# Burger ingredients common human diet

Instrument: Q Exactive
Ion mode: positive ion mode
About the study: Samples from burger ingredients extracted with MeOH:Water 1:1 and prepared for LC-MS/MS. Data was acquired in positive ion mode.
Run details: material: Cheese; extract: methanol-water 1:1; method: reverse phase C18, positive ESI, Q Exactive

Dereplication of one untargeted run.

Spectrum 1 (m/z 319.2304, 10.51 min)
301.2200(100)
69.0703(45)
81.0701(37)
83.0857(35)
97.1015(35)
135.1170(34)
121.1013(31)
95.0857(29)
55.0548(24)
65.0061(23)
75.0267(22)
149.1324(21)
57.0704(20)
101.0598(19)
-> Assigned ions: 301.2200 C17H33O2S+, 81.0701 C6H9+, 69.0703 C5H9+. Formula only (level 4): C17H34O3S, [M+H]+.

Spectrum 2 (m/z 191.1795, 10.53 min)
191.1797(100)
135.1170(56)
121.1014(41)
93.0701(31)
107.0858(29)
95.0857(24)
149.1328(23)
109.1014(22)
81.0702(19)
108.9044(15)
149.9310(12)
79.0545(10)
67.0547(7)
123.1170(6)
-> Peaks explained: 135.1170 C10H15+, 121.1014 C9H13+, 107.0858 C8H11+, 93.0701 C7H9+. The ion is C14H23+.

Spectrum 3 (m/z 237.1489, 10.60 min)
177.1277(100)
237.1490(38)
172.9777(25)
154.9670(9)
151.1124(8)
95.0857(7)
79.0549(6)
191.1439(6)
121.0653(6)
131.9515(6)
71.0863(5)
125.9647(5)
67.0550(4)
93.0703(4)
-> The ion is C14H21O3+.

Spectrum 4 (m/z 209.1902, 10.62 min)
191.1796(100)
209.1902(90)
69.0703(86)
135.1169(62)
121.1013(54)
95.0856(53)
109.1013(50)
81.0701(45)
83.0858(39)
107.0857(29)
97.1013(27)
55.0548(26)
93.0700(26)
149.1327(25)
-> Assigned ions: 191.1796 C14H23+, 69.0703 C5H9+. The ion is C14H25O+. Likely class: Fatty Acyls.

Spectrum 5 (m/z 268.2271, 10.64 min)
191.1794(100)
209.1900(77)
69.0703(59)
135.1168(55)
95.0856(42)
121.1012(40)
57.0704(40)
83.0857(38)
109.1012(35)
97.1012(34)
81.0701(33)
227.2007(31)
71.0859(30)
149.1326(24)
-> The ion is C16H30NO2+. Another ion of the same compound would help confirm this.
